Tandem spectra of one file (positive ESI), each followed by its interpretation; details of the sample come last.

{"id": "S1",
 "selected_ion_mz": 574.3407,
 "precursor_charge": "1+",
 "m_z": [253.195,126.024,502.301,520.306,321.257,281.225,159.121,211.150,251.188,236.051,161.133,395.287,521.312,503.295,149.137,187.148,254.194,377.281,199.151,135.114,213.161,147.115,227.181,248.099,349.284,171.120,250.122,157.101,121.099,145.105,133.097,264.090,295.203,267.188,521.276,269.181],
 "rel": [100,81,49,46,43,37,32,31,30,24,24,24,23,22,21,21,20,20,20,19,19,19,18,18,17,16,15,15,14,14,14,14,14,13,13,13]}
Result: [M+H]+ of C29H51NO8S: CC(CCC(O)C(C)C(=O)NCCS(=O)(=O)O)C1CCC2C3C(O)CC4CC(O)CCC4(C)C3CC(O)C12C, or an isomer much like it. tR 3.7 min.
Possible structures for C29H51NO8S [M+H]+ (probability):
CC(CCC(O)C(C)C(=O)NCCS(=O)(=O)O)C1CCC2C3C(O)CC4CC(O)CCC4(C)C3CC(O)C12C: 0.28
not listed: 0.72
Peak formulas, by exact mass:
521.312 = C26H49O8S+ (loss of C3H3N)
502.301 = C29H44NO4S+ (loss of H8O4)
377.281 = C27H37O+ (loss of C2H15NO7S)
281.225 = C21H29+
264.090 = C10H18NO5S+
254.194 = C15H28NS+
253.195 = C19H25+
250.122 = C17H16NO+
236.051 = C15H10NS+
211.150 = C13H23S+
199.151 = C12H23S+
187.148 = C14H19+
171.120 = C10H19S+
161.133 = C12H17+
159.121 = C9H19S+
157.101 = C12H13+
145.105 = C8H17S+

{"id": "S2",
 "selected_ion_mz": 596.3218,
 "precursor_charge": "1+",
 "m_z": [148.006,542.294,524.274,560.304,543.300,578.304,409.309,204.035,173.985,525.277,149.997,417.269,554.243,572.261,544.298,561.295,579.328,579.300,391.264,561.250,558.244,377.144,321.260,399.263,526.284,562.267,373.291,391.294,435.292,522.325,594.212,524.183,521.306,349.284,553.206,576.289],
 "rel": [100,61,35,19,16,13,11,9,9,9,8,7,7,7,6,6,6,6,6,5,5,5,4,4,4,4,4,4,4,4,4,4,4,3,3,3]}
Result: [M+Na]+ of C29H51NO8S; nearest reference C(CC(C)C1CCC2C3C(O)CC4CC(O)CCC4(C)C3CC(O)C12C)C(O)C(C)C(=O)NCCS(=O)(=O)O, or a close isomer. tR 3.9 min.
Peak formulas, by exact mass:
521.306 = C27H46NaO8+ (loss of C2H5NS)
173.985 = C5H4NO4S+
148.006 = C4H6NO3S+

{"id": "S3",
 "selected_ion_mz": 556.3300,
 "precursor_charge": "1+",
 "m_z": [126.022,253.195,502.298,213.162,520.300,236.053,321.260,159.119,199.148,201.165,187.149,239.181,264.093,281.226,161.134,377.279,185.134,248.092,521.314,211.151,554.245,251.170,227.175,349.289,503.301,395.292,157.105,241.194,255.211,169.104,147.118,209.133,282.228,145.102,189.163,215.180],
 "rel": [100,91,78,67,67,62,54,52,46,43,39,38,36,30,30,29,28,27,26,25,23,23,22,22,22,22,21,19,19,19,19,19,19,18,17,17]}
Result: Ion formula C29H50NO7S+; adduct and structure open. Class: Steroids and steroid derivatives. tR 4.1 min.
Peak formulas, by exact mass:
502.298 = C29H44NO4S+ (loss of 3 H2O)
395.292 = C27H39O2+ (loss of C2H11NO5S)
349.289 = C26H37+
321.260 = C21H37S+
281.226 = C21H29+
255.211 = C19H27+
253.195 = C19H25+
248.092 = C13H14NO4+
241.194 = C18H25+
215.180 = C16H23+
211.151 = C13H23S+
209.133 = C16H17+
201.165 = C12H25S+
199.148 = C15H19+
189.163 = C14H21+
187.149 = C14H19+
185.134 = C14H17+
169.104 = C10H17S+
159.119 = C9H19S+
157.105 = C9H17S+
145.102 = C11H13+
126.022 = C2H8NO3S+

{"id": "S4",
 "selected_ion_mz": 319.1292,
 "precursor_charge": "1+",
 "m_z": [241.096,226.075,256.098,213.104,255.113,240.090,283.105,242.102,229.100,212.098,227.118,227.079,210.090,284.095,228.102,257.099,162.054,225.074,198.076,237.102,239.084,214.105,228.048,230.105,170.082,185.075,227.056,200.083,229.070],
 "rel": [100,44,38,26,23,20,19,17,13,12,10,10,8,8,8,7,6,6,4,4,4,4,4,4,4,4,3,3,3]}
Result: Ion C16H19N2O5+, likely [M+H]+ of C16H18N2O5; structure open. tR 3.3 min.
Possible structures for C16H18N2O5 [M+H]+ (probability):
C=CC1=C(C)C(O)(C=C2NC(=O)C(CCC(=O)O)=C2C)NC1=O: 0.09
C=CC1=C(C)C(=O)NC1(O)C=C1NC(=O)C(CCC(=O)O)=C1C: 0.08
C=CC1=C(C)C(=O)NC1=CC1(O)NC(=O)C(CCC(=O)O)=C1C: 0.05
not listed: 0.78
Peak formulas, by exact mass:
283.105 = C16H15N2O3+ (loss of 2 H2O)
256.098 = C15H14NO3+ (loss of CH5NO2)
255.113 = C15H15N2O2+ (loss of CH2O2 + H2O)
241.096 = C14H13N2O2+ (loss of C2H6O3)
237.102 = C15H13N2O+ (loss of CH6O4)
228.102 = C14H14NO2+ (loss of C2H5NO3)
227.118 = C14H15N2O+ (loss of C2H4O4)
225.074 = C11H13O5+ (loss of C5H6N2)
213.104 = C13H13N2O+ (loss of C3H6O4)
210.090 = C14H12NO+ (loss of C2H7NO4)
198.076 = C9H12NO4+ (loss of C7H7NO)
162.054 = C9H8NO2+ (loss of C7H11NO3)

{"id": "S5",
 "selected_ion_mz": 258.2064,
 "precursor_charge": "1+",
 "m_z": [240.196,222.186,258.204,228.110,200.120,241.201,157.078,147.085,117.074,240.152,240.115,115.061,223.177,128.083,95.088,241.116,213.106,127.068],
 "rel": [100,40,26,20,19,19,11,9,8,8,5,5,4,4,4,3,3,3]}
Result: Ion C14H28NO3+, likely [M+H]+ of C14H27NO3; structure open. tR 2.9 min.
Peak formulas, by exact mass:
258.204 = precursor
240.196 = C14H26NO2+ (loss of H2O)
222.186 = C14H24NO+ (loss of 2 H2O)

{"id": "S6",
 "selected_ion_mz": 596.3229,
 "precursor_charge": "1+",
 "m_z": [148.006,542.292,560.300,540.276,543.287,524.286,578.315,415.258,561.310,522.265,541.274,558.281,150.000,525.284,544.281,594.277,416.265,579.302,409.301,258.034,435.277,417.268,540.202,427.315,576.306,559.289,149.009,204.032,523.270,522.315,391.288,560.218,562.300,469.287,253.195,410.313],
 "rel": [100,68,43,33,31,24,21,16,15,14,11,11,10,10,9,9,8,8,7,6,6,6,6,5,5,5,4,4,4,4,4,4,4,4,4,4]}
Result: C29H51NO8S, [M+Na]+: S(=O)(=O)(O)CCNC(=O)C(C)C(O)CCC(C)C1CCC2C3C(O)CC4CC(O)CCC4(C)C3CC(O)C12C or an isomer (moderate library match). tR 4.6 min.
Peak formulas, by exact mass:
578.315 = C29H49NNaO7S+ (loss of H2O)
427.315 = C26H44NaO3+ (loss of C3H7NO5S)
410.313 = C20H44NO7+ (loss of C9H7NaOS)
204.032 = C7H10NO4S+
148.006 = C4H6NO3S+

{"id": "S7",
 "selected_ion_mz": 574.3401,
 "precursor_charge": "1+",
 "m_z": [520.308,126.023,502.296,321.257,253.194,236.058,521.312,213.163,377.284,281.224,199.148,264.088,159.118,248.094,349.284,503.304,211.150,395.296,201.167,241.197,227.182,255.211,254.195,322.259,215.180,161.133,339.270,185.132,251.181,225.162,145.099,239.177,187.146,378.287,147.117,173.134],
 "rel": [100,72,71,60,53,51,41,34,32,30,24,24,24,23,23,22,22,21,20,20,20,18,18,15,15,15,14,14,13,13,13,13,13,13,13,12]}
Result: [M+H]+ of C29H51NO8S; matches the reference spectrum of CC(CCC(O)C(C)C(=O)NCCS(=O)(=O)O)C1CCC2C3C(O)CC4CC(O)CCC4(C)C3CC(O)C12C. tR 3.9 min.
Peak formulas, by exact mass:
520.308 = C29H46NO5S+ (loss of 3 H2O)
503.304 = C26H47O7S+ (loss of C3H5NO)
502.296 = C29H44NO4S+ (loss of H8O4)
377.284 = C27H37O+ (loss of C2H15NO7S)
339.270 = C21H39OS+
255.211 = C19H27+
253.194 = C19H25+
248.094 = C10H18NO4S+
241.197 = C15H29S+
236.058 = C8H14NO5S+
227.182 = C14H27S+
225.162 = C17H21+
215.180 = C16H23+
213.163 = C16H21+
211.150 = C13H23S+
201.167 = C12H25S+
199.148 = C15H19+
185.132 = C14H17+
173.134 = C13H17+
161.133 = C12H17+
159.118 = C12H15+
147.117 = C11H15+
126.023 = C2H8NO3S+

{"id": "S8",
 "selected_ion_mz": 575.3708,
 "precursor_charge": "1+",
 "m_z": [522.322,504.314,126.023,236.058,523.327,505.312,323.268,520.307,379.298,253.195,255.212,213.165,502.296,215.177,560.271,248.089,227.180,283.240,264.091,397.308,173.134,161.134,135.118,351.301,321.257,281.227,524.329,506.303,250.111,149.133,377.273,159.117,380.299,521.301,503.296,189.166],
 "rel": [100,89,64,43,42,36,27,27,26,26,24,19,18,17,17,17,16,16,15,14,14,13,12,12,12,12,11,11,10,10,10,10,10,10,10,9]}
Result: Ion C29H55N2O7S+, likely [M+NH4]+ of C29H51NO7S; structure open. Class: Steroids and steroid derivatives. tR 4.8 min.
Possible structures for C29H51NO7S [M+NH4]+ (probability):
CC(CCC(O)C(C)C(=O)NCCS(=O)(=O)O)C1CCC2C3C(O)CC4CC(O)CCC4(C)C3CCC12C (in silico): 0.17
not listed: 0.83
Peak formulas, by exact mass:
522.322 = C29H48NO5S+ (loss of 2 H2O + NH3)
505.312 = C28H45N2O4S+ (loss of CH10O3)
504.314 = C29H46NO4S+ (loss of H9NO3)
377.273 = C20H41O4S+ (loss of C9H14N2O3)
351.301 = C21H39N2O2+
323.268 = C19H35N2O2+
321.257 = C16H37N2O2S+
264.091 = C10H18NO5S+
255.212 = C19H27+
253.195 = C19H25+
250.111 = C10H20NO4S+
236.058 = C8H14NO5S+
227.180 = C17H23+
213.165 = C13H25S+
189.166 = C11H25S+
159.117 = C12H15+
149.133 = C11H17+
135.118 = C10H15+
126.023 = C2H8NO3S+

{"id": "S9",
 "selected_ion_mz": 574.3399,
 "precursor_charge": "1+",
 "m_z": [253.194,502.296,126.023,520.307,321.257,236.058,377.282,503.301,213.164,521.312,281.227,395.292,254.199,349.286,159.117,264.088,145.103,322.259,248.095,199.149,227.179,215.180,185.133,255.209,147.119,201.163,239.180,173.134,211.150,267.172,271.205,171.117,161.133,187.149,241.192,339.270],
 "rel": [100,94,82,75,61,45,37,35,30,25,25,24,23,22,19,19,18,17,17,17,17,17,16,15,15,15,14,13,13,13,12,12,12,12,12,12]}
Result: Level 2: C29H51NO8S | [M+H]+ | CC(CCC(O)C(C)C(=O)NCCS(=O)(=O)O)C1CCC2C3C(O)CC4CC(O)CCC4(C)C3CC(O)C12C No standard was run, so an isomer is possible. tR 4.1 min.
Peak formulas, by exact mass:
520.307 = C29H46NO5S+ (loss of 3 H2O)
502.296 = C29H44NO4S+ (loss of H8O4)
395.292 = C27H39O2+ (loss of C2H13NO6S)
377.282 = C27H37O+ (loss of C2H15NO7S)
349.286 = C26H37+
339.270 = C21H39OS+
281.227 = C21H29+
267.172 = C19H23O+
255.209 = C19H27+
253.194 = C19H25+
248.095 = C10H18NO4S+
239.180 = C18H23+
236.058 = C8H14NO5S+
227.179 = C17H23+
215.180 = C16H23+
213.164 = C16H21+
211.150 = C13H23S+
201.163 = C15H21+
199.149 = C15H19+
187.149 = C14H19+
185.133 = C14H17+
173.134 = C13H17+
171.117 = C13H15+
161.133 = C12H17+
159.117 = C12H15+
147.119 = C8H19S+

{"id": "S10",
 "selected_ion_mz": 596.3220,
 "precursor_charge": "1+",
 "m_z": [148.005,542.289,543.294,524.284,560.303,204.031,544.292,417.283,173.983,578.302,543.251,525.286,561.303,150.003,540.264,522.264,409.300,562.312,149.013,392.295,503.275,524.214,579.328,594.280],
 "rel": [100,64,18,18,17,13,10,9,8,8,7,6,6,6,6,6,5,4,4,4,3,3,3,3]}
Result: Level 3: C29H51NO8S | [M+Na]+ | C1C(O)C2C(CC(O)C3(C)C(C(C)CCC(O)C(C)C(=O)NCCS(=O)(=O)O)CCC23)C2(C)CCC(O)CC12 or isomer. tR 4.1 min.
Peak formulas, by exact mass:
173.983 = C3H5NNaO4S+
150.003 = C3H4NO6+
148.005 = C2H7NNaO3S+

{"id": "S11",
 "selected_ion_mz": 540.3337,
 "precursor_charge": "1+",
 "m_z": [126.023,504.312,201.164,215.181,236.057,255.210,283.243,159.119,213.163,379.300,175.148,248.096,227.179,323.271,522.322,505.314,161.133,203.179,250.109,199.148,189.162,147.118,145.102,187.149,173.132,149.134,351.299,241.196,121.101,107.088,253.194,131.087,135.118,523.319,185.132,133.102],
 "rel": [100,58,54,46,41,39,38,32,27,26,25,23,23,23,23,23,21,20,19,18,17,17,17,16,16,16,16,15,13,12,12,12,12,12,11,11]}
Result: Level 3: related to the [M+H-2H2O]+ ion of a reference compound, CC(CCC(O)C(C)C(=O)NCCS(=O)(=O)O)C1CCC2C3C(O)CC4CC(O)CCC4(C)C3CC(O)C12C, with +H2 (+2.0157 Da). That gives C29H50NO6S+. The link is tentative. tR 4.7 min.
Peak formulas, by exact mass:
522.322 = C29H48NO5S+ (loss of H2O)
504.312 = C29H46NO4S+ (loss of 2 H2O)
323.271 = C24H35+
255.210 = C19H27+
253.194 = C19H25+
248.096 = C10H18NO4S+
227.179 = C17H23+
215.181 = C13H27S+
213.163 = C16H21+
203.179 = C15H23+
201.164 = C15H21+
199.148 = C15H19+
189.162 = C14H21+
187.149 = C14H19+
185.132 = C14H17+
175.148 = C13H19+
173.132 = C13H17+
161.133 = C12H17+
159.119 = C9H19S+
145.102 = C11H13+
133.102 = C10H13+
126.023 = C2H8NO3S+

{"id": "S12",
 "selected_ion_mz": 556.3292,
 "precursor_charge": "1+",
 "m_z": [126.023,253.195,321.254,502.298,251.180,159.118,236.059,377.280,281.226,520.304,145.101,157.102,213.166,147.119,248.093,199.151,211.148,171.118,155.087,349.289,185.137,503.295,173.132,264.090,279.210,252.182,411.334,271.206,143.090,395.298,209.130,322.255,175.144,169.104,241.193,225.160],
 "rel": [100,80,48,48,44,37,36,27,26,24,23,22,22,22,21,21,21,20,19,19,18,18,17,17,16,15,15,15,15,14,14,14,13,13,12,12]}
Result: [M+H-H2O]+ of C29H51NO8S: CC(CCC(O)C(C)C(=O)NCCS(=O)(=O)O)C1CCC2C3C(O)CC4CC(O)CCC4(C)C3CC(O)C12C, or an isomer much like it. Class: Steroids and steroid derivatives. tR 4.1 min.
Possible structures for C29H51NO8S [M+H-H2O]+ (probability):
CC(CCC(O)C(C)C(=O)NCCS(=O)(=O)O)C1CCC2C3C(O)CC4CC(O)CCC4(C)C3CC(O)C12C: 0.21
not listed: 0.79
Peak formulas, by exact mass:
502.298 = C29H44NO4S+ (loss of 3 H2O)
322.255 = C20H36NS+
281.226 = C21H29+
279.210 = C21H27+
271.206 = C19H27O+
264.090 = C10H18NO5S+
253.195 = C19H25+
251.180 = C19H23+
241.193 = C18H25+
236.059 = C8H14NO5S+
213.166 = C13H25S+
211.148 = C16H19+
199.151 = C12H23S+
185.137 = C11H21S+
173.132 = C13H17+
169.104 = C10H17S+
159.118 = C12H15+
157.102 = C12H13+
145.101 = C11H13+
126.023 = C2H8NO3S+

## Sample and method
Source given for the study: animalia
Mass spectrometer: maXis
Preparation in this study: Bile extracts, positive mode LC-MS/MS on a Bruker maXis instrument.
Material: bile
Method: positive mode LC-MS/MS, maXis
Study: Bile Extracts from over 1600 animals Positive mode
